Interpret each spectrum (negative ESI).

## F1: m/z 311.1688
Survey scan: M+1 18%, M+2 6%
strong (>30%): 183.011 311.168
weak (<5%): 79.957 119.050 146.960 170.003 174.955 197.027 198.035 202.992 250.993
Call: Ion C17H27O3S-, likely [M-H]- of C17H28O3S; structure open. Likely class: Benzene and substituted derivatives. Retention 9.3 min. CE 35.
Candidates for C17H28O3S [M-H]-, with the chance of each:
  4-undecan-3-ylbenzenesulfonic acid, CCCCCCCCC(CC)c1ccc(S(=O)(=O)O)cc1, p=0.13
  4-undecan-6-ylbenzenesulfonic acid, CCCCCC(CCCCC)c1ccc(S(=O)(=O)O)cc1, p=0.11
  C11-LAS, CCCCCCC(CCCC)c1ccc(S(=O)(=O)O)cc1, p=0.07
  4-undecan-2-ylbenzenesulfonic acid, CCCCCCCCCC(C)c1ccc(S(=O)(=O)O)cc1, p=0.07
  not listed, p=0.62
Peaks:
  m/z 183.011 C8H7O3S-
  m/z 311.168 C17H27O3S- (precursor)

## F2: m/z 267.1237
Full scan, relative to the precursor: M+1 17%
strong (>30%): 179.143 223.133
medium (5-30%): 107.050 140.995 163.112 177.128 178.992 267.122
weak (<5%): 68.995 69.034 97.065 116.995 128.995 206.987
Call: Ion C14H19O5-, likely [M-H]- of C14H20O5; structure open. Retention 9.0 min. CE 35.
Candidates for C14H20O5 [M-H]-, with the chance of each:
  CCCCCc1oc(CCC(=O)O)c(C(=O)O)c1C, p=0.43
  2-(2-carboxyethyl)-4,5-dipropylfuran-3-carboxylic acid, CCCc1oc(CCC(=O)O)c(C(=O)O)c1CCC, p=0.04
  not listed, p=0.53
Peaks:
  m/z 97.065 C6H9O-
  m/z 107.050 C7H7O-
  m/z 163.112 C11H15O-
  m/z 177.128 C12H17O-
  m/z 179.143 C12H19O-
  m/z 223.133 C13H19O3-
  m/z 267.122 C14H19O5- (precursor)

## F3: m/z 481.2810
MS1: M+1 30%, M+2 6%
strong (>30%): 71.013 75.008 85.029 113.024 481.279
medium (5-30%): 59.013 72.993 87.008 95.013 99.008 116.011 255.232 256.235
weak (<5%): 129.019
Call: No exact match. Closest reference: Androsterone glucuronide, CC12CCC3C(CCC4CC(OC5OC(C(=O)O)C(O)C(O)C5O)CCC43C)C1CCC2=O ([M-H]- 465.2494), shifted by +16.0313 (+CH4). So [M-H]- of C26H42O8. Treat the relationship as a lead only. Retention 9.0 min. CE 35.
Peaks:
  m/z 59.013 C2H3O2-
  m/z 71.013 C3H3O2-
  m/z 72.993 C2HO3-
  m/z 75.008 C2H3O3-
  m/z 85.029 C4H5O2-
  m/z 87.008 C3H3O3-
  m/z 95.013 C5H3O2-
  m/z 99.008 C4H3O3-
  m/z 113.024 C5H5O3-
  m/z 129.019 C5H5O4-
  m/z 481.279 C26H41O8- (precursor)

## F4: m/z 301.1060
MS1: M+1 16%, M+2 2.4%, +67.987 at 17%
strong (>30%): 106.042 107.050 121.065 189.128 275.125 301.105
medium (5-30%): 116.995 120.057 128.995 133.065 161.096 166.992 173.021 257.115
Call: Ion C15H18NaO5-, likely [M+Na-2H]- of C15H20O5; structure open. Likely class: Benzene and substituted derivatives. This ion alone may not settle the call. Retention 8.6 min. CE 35.
Peaks:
  m/z 106.042 C7H6O-•
  m/z 107.050 C7H7O-
  m/z 121.065 C8H9O-
  m/z 133.065 C9H9O-
  m/z 161.096 C11H13O-
  m/z 173.021 C8H6NaO3-
  m/z 189.128 C13H17O-
  m/z 257.115 C14H18NaO3-
  m/z 301.105 C15H18NaO5- (precursor)

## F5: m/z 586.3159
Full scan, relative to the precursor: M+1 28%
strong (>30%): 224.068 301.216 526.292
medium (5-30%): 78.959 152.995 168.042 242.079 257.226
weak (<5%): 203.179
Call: lysophosphatidylcholine; LPC 20:5; C28H48NO7P; [M+HCOO]-. The chain is known only by its carbons and double bonds. Retention 9.7 min. CE 35.
Peaks:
  m/z 78.959 O3P-
  m/z 152.995 C3H6O5P-
  m/z 168.042 C4H11NO4P-
  m/z 224.068 C7H15NO5P-
  m/z 242.079 C7H17NO6P-
  m/z 257.226 C19H29-
  m/z 301.216 C20H29O2-
  m/z 526.292 C27H45NO7P-

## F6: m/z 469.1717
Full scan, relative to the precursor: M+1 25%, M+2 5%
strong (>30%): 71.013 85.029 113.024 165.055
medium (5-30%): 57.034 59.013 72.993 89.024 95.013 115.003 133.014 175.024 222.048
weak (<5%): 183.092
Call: Ion C22H29O11-, likely [M-H]- of C22H30O11; structure open. Retention 8.6 min. CE 35.
Peaks:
  m/z 57.034 C3H5O-
  m/z 59.013 C2H3O2-
  m/z 71.013 C3H3O2-
  m/z 72.993 C2HO3-
  m/z 85.029 C4H5O2-
  m/z 89.024 C3H5O3-
  m/z 95.013 C5H3O2-
  m/z 113.024 C5H5O3-
  m/z 115.003 C4H3O4-
  m/z 133.014 C4H5O5-
  m/z 165.055 C9H9O3-
  m/z 175.024 C6H7O6-

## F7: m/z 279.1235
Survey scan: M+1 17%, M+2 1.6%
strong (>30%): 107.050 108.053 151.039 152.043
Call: Ion C15H19O5-, likely [M-H]- of C15H20O5; structure open. Likely class: Benzene and substituted derivatives. Retention 8.6 min. CE 35.
Candidates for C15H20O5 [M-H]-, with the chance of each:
  3-(4-carboxy-4-methylpentoxy)-4-methylbenzoic acid, Cc1ccc(C(=O)O)cc1OCCCC(C)(C)C(=O)O, p=0.11
  not listed, p=0.89
Peaks:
  m/z 107.050 C7H7O-
  m/z 151.039 C8H7O3-

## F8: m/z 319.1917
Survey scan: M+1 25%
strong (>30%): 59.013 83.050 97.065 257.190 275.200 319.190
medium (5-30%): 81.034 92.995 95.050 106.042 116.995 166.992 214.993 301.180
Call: Ion C19H27O4-, likely [M-H]- of C19H28O4; structure open. Retention 9.3 min. CE 35.
Peaks:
  m/z 59.013 C2H3O2-
  m/z 81.034 C5H5O-
  m/z 83.050 C5H7O-
  m/z 95.050 C6H7O-
  m/z 97.065 C6H9O-
  m/z 106.042 C7H6O-•
  m/z 257.190 C18H25O-
  m/z 275.200 C18H27O2-
  m/z 301.180 C19H25O3-
  m/z 319.190 C19H27O4- (precursor)

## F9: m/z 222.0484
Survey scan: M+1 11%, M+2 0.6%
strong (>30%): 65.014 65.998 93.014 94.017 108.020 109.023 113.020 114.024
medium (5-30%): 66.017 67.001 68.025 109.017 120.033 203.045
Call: Ion C10H6F2N3O-, likely [M-H]- of C10H7F2N3O; structure open. Retention 9.3 min. CE 35.
Candidates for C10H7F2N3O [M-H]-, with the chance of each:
  1-(2,4-difluorophenyl)-2-(1,2,4-triazol-1-yl)ethanone, O=C(Cn1cncn1)c1ccc(F)cc1F, p=0.26
  not listed, p=0.74
Peaks:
  m/z 65.014 C3HN2-
  m/z 65.998 C3NO-
  m/z 94.017 C4H2N2O-•
  m/z 108.020 C4H2N3O-
  m/z 113.020 C6H3F2-
  m/z 114.024 C4H3FN2O-•
  m/z 120.033 C6H4N2O-•

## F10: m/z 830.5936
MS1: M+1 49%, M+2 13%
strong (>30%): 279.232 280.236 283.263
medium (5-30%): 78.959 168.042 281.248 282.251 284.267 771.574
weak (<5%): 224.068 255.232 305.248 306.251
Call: Composition C45H85NO10P-; not identified further. Retention 9.5 min. CE 35.
Peaks:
  m/z 78.959 O3P-
  m/z 168.042 C4H11NO4P-
  m/z 279.232 C18H31O2-
  m/z 281.248 C18H33O2-
  m/z 283.263 C18H35O2-
  m/z 771.574 C43H82NO8P-•

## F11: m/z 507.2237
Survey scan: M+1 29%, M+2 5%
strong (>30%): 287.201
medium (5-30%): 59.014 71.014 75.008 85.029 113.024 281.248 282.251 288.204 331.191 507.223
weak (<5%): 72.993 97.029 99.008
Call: Ion C26H35O10-, likely [M-H]- of C26H36O10; structure open. Retention 9.0 min. CE 35.
Peaks:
  m/z 59.014 C2H3O2-
  m/z 71.014 C3H3O2-
  m/z 75.008 C2H3O3-
  m/z 85.029 C4H5O2-
  m/z 97.029 C5H5O2-
  m/z 113.024 C5H5O3-
  m/z 287.201 C19H27O2-
  m/z 507.223 C26H35O10- (precursor)

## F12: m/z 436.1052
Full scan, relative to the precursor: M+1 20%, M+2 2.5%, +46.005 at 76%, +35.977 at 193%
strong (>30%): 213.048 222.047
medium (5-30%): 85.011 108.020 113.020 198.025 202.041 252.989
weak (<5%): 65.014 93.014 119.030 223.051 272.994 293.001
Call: Composition C22H16F2N5OS-; not identified further. Retention 9.4 min. CE 35.
Peaks:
  m/z 85.011 C4H5S-
  m/z 108.020 C4H2N3O-
  m/z 113.020 C6H3F2-
  m/z 119.030 C8H4F-
  m/z 202.041 C10H5FN3O-
  m/z 222.047 C10H6F2N3O-

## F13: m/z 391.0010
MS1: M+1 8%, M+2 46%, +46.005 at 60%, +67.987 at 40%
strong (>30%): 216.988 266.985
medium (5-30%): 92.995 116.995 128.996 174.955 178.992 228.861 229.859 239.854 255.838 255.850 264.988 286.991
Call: No confident match or formula. Retention 9.7 min. CE 35.

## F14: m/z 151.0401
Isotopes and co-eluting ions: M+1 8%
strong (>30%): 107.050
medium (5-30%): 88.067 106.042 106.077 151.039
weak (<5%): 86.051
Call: Ion C8H7O3-, likely [M-H]- of C8H8O3; structure open. Retention 8.6 min. CE 35.
Candidates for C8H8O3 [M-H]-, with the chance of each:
  4-hydroxyphenylacetic acid, O=C(O)Cc1ccc(O)cc1, p=0.19
  Mandelic acid, O=C(O)C(O)c1ccccc1, p=0.03
  not listed, p=0.78
Peaks:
  m/z 107.050 C7H7O-
  m/z 151.039 C8H7O3- (precursor)

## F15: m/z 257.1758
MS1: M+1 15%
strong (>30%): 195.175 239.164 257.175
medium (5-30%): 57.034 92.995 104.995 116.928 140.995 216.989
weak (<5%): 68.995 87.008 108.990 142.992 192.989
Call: Ion C14H25O4-, likely [M-H]- of C14H26O4; structure open. Retention 9.0 min. CE 35.
Peaks:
  m/z 57.034 C3H5O-
  m/z 195.175 C13H23O-
  m/z 239.164 C14H23O3-
  m/z 257.175 C14H25O4- (precursor)

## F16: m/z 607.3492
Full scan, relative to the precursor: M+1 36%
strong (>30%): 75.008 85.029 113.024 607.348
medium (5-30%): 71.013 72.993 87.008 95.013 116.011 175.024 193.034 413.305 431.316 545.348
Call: Ion C33H51O10-, likely [M-H]- of C33H52O10; structure open. Retention 8.8 min. CE 35.
Peaks:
  m/z 71.013 C3H3O2-
  m/z 72.993 C2HO3-
  m/z 75.008 C2H3O3-
  m/z 85.029 C4H5O2-
  m/z 87.008 C3H3O3-
  m/z 95.013 C5H3O2-
  m/z 113.024 C5H5O3-
  m/z 175.024 C6H7O6-
  m/z 193.034 C6H9O7-
  m/z 431.316 C27H43O4-
  m/z 607.348 C33H51O10- (precursor)

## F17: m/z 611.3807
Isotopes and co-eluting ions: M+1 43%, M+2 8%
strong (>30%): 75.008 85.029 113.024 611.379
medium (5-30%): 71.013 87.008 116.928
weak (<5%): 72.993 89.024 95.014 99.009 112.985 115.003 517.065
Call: Ion C33H55O10-, likely [M-H]- of C33H56O10; structure open. Likely class: Steroids and steroid derivatives. Retention 8.8 min. CE 35.
Candidates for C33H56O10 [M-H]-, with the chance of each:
  cholestane-3,7,12,25-tetrol-3-glucuronide, CC(CCCC(C)(C)O)C1CCC2C3C(O)CC4CC(OC5OC(C(=O)O)C(O)C(O)C5O)CCC4(C)C3CC(O)C12C, p=0.16
  not listed, p=0.84
Peaks:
  m/z 71.013 C3H3O2-
  m/z 72.993 C2HO3-
  m/z 75.008 C2H3O3-
  m/z 85.029 C4H5O2-
  m/z 87.008 C3H3O3-
  m/z 89.024 C3H5O3-
  m/z 95.014 C5H3O2-
  m/z 99.009 C4H3O3-
  m/z 113.024 C5H5O3-
  m/z 115.003 C4H3O4-
  m/z 611.379 C33H55O10- (precursor)

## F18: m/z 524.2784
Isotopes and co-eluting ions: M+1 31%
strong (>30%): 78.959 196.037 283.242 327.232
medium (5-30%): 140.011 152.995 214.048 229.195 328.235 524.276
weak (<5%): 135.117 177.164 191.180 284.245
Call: lysophosphatidylethanolamine; LPE 22:6; C27H44NO7P; [M-H]-. Retention 9.8 min. CE 35.
Peaks:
  m/z 78.959 O3P-
  m/z 140.011 C2H7NO4P-
  m/z 152.995 C3H6O5P-
  m/z 177.164 C13H21-
  m/z 196.037 C5H11NO5P-
  m/z 214.048 C5H13NO6P-
  m/z 229.195 C17H25-
  m/z 283.242 C21H31-
  m/z 327.232 C22H31O2-
  m/z 524.276 C27H43NO7P- (precursor)

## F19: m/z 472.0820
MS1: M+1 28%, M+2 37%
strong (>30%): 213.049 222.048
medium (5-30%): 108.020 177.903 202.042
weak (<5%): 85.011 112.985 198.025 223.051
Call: Tentative composition C22H17ClF2N5OS-. Likely class: Benzene and substituted derivatives. Retention 9.3 min. CE 35.
Peaks:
  m/z 108.020 C4H2N3O-

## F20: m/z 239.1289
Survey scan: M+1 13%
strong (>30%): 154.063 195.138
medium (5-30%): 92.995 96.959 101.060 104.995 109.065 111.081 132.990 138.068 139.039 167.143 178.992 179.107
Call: Ion C13H19O4-, likely [M-H]- of C13H20O4; structure open. Retention 9.2 min. CE 35.
Peaks:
  m/z 101.060 C5H9O2-
  m/z 109.065 C7H9O-
  m/z 111.081 C7H11O-
  m/z 138.068 C8H10O2-•
  m/z 139.039 C7H7O3-
  m/z 154.063 C8H10O3-•
  m/z 167.143 C11H19O-
  m/z 179.107 C11H15O2-
  m/z 195.138 C12H19O2-

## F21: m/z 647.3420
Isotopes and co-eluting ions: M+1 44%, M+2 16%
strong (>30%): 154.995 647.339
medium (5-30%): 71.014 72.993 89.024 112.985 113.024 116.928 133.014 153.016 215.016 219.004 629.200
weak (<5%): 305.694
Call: Ion C33H52NaO11-, likely [M+Na-2H]- of C33H54O11; structure open. This ion alone may not settle the call. Retention 8.7 min. CE 35.
Peaks:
  m/z 71.014 C3H3O2-
  m/z 72.993 C2HO3-
  m/z 89.024 C3H5O3-
  m/z 112.985 C2H2NaO4-
  m/z 113.024 C5H5O3-
  m/z 133.014 C4H5O5-
  m/z 153.016 C5H6NaO4-
  m/z 154.995 C4H4NaO5-
  m/z 215.016 C6H8NaO7-
  m/z 647.339 C33H52NaO11- (precursor)

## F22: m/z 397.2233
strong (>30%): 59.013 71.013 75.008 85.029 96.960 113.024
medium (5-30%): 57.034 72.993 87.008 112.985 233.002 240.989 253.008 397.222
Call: Ion C21H33O7-, likely [M-H]- of C21H34O7; structure open. Retention 9.4 min. CE 35.
Candidates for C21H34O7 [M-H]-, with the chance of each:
  CC1=CC(OC2OC(C(=O)O)C(O)C(O)C2O)C2C(C)CCC(C(C)C)C2C1, p=0.16
  CC(C)=CCCC(C)=CCCC(C)=CCOC1OC(C(=O)O)C(O)C(O)C1O, p=0.08
  not listed, p=0.76
Peaks:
  m/z 57.034 C3H5O-
  m/z 59.013 C2H3O2-
  m/z 71.013 C3H3O2-
  m/z 72.993 C2HO3-
  m/z 75.008 C2H3O3-
  m/z 85.029 C4H5O2-
  m/z 87.008 C3H3O3-
  m/z 113.024 C5H5O3-
  m/z 397.222 C21H33O7- (precursor)

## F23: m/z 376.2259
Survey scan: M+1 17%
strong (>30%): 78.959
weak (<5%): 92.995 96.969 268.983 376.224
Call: Ion C18H35NO5P-, likely [M-H]- of C18H36NO5P; structure open. Likely class: Organic phosphoric acids and derivatives. Retention 9.1 min. CE 35.
Peaks:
  m/z 78.959 O3P-
  m/z 376.224 C18H35NO5P- (precursor)

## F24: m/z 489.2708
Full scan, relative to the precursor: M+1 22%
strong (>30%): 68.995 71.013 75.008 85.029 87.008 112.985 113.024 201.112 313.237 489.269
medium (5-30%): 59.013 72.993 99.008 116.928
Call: Ion C24H41O10-, likely [M-H]- of C24H42O10; structure open. Likely class: Fatty Acyls. Retention 8.7 min. CE 35.
Candidates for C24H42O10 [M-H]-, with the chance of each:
  9-Hydroxy-10-O-glucuronoside-12Z-octadecenoate, CCCCCC=CCC(OC1OC(C(=O)O)C(O)C(O)C1O)C(O)CCCCCCCC(=O)O, p=0.10
  12-Hydroxy-13-O-glucuronoside-octadec-9Z-enoate, CCCCCC(O)C(CC=CCCCCCCCC(=O)O)OC1OC(C(=O)O)C(O)C(O)C1O, p=0.08
  10-Hydroxy-octadec-12Z-enoate-9-glucuronide, CCCCCC=CCC(O)C(CCCCCCCC(=O)O)OC1OC(C(=O)O)C(O)C(O)C1O, p=0.07
  12-O-Glucuronoside-13-hydroxyoctadec-9Z-enoate, CCCCCC(OC1OC(C(=O)O)C(O)C(O)C1O)C(O)CC=CCCCCCCCC(=O)O, p=0.03
  not listed, p=0.72
Peaks:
  m/z 59.013 C2H3O2-
  m/z 71.013 C3H3O2-
  m/z 72.993 C2HO3-
  m/z 75.008 C2H3O3-
  m/z 85.029 C4H5O2-
  m/z 87.008 C3H3O3-
  m/z 99.008 C4H3O3-
  m/z 113.024 C5H5O3-
  m/z 201.112 C10H17O4-
  m/z 313.237 C18H33O4-
  m/z 489.269 C24H41O10- (precursor)

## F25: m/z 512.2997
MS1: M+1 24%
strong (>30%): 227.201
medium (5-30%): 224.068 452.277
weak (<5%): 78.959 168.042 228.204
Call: [M+HCOO]- of LPC 14:0, C22H46NO7P (rule-based lipid annotation). Retention 9.8 min. CE 35.
Peaks:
  m/z 224.068 C7H15NO5P-
  m/z 227.201 C14H27O2-
  m/z 452.277 C21H43NO7P-

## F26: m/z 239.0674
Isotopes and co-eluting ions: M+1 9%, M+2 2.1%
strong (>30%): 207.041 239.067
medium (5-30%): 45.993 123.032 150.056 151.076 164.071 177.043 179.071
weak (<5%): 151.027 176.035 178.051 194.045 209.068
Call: Composition C10H11N2O5-; not identified further. Likely class: Phenols. Retention 9.8 min. CE 35.
Peaks:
  m/z 123.032 C6H5NO2-•
  m/z 150.056 C8H8NO2-
  m/z 151.027 C7H5NO3-•
  m/z 151.076 C9H11O2-
  m/z 164.071 C9H10NO2-
  m/z 176.035 C9H6NO3-
  m/z 177.043 C9H7NO3-•
  m/z 178.051 C9H8NO3-
  m/z 194.045 C9H8NO4-
  m/z 207.041 C9H7N2O4-
  m/z 239.067 C10H11N2O5- (precursor)

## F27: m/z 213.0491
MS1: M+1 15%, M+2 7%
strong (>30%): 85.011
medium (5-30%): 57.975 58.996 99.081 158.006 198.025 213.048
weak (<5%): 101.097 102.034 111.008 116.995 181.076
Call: Composition C12H9N2S-; not identified further. Retention 9.4 min. CE 35.
Peaks:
  m/z 57.975 CNS-
  m/z 58.996 C2H3S-
  m/z 85.011 C4H5S-
  m/z 102.034 C7H4N-
  m/z 213.048 C12H9N2S- (precursor)

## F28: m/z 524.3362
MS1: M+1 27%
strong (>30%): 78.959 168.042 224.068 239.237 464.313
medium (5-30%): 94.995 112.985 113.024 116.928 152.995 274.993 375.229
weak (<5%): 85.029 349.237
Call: Composition C25H51NO8P-; not identified further. Likely class: Glycerophospholipids. Retention 9.1 min. CE 35.
Peaks:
  m/z 78.959 O3P-
  m/z 85.029 C4H5O2-
  m/z 113.024 C5H5O3-
  m/z 152.995 C3H6O5P-
  m/z 168.042 C4H11NO4P-
  m/z 224.068 C7H15NO5P-
  m/z 239.237 C16H31O-
  m/z 375.229 C19H36O5P-
  m/z 464.313 C23H47NO6P-

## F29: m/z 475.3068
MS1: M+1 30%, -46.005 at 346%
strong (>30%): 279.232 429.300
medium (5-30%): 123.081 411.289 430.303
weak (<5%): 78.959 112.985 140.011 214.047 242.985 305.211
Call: Composition C28H43O6-; not identified further. Retention 9.8 min. CE 35.
Peaks:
  m/z 123.081 C8H11O-
  m/z 279.232 C18H31O2-
  m/z 411.289 C27H39O3-
  m/z 429.300 C27H41O4-

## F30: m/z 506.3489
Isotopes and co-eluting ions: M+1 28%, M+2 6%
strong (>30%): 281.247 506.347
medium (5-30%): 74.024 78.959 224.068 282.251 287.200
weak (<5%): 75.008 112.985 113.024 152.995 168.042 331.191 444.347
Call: Ion C29H48NO6-; neutral C29H49NO6, RDBE 6; structure open. Retention 9.1 min. CE 35.
Peaks:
  m/z 74.024 C2H4NO2-
  m/z 224.068 C11H12O5-•
  m/z 281.247 C18H33O2-
  m/z 287.200 C19H27O2-
  m/z 506.347 C29H48NO6- (precursor)

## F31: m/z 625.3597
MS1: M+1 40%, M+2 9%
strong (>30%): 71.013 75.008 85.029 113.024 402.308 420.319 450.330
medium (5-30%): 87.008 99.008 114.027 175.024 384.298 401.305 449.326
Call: Ion C33H53O11-, likely [M-H]- of C33H54O11; structure open. Retention 8.7 min. CE 35.
Peaks:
  m/z 71.013 C3H3O2-
  m/z 75.008 C2H3O3-
  m/z 85.029 C4H5O2-
  m/z 87.008 C3H3O3-
  m/z 99.008 C4H3O3-
  m/z 113.024 C5H5O3-
  m/z 175.024 C6H7O6-
  m/z 401.305 C26H41O3-
  m/z 449.326 C27H45O5-

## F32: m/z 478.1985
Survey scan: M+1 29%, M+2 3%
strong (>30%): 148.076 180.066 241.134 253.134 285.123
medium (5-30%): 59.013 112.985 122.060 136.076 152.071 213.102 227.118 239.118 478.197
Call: Ion C26H28N3O6-, likely [M-H]- of C26H29N3O6; structure open. Likely class: Tetrapyrroles and derivatives. Retention 8.9 min. CE 35.
Candidates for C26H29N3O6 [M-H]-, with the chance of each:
  C=CC1=C(C)C(=Cc2[nH]c(Cc3[nH]c(C=O)c(C)c3CCC(=O)O)c(CCC(=O)O)c2C)NC1=O, p=0.11
  C=CC1=C(C)C(=O)NC1=Cc1[nH]c(Cc2[nH]c(C=O)c(C)c2CCC(=O)O)c(CCC(=O)O)c1C, p=0.08
  not listed, p=0.81
Peaks:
  m/z 59.013 C2H3O2-
  m/z 122.060 C7H8NO-
  m/z 136.076 C8H10NO-
  m/z 148.076 C9H10NO-
  m/z 152.071 C8H10NO2-
  m/z 180.066 C9H10NO3-
  m/z 213.102 C13H13N2O-
  m/z 227.118 C14H15N2O-
  m/z 239.118 C15H15N2O-
  m/z 241.134 C15H17N2O-
  m/z 253.134 C16H17N2O-
  m/z 285.123 C16H17N2O3-
  m/z 478.197 C26H28N3O6- (precursor)

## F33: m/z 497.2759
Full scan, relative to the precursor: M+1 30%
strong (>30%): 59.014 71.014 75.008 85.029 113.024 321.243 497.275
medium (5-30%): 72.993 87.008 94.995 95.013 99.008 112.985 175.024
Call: Ion C26H41O9-, likely [M-H]- of C26H42O9; structure open. Retention 9.0 min. CE 35.
Peaks:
  m/z 59.014 C2H3O2-
  m/z 71.014 C3H3O2-
  m/z 72.993 C2HO3-
  m/z 75.008 C2H3O3-
  m/z 85.029 C4H5O2-
  m/z 87.008 C3H3O3-
  m/z 95.013 C5H3O2-
  m/z 99.008 C4H3O3-
  m/z 113.024 C5H5O3-
  m/z 175.024 C6H7O6-
  m/z 321.243 C20H33O3-
  m/z 497.275 C26H41O9- (precursor)

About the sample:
Sample origin: Homo sapiens
Acquired on: Thermo Orbitrap Fusion Lumos Tribrid
Treatment: CD19 CAR T cell therapy
Method: reversed-phase negative
Material: bone marrow serum
Clinical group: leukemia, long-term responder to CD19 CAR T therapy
Time: day 28 after CAR T infusion
This injection: outcome: Long-term responders
Data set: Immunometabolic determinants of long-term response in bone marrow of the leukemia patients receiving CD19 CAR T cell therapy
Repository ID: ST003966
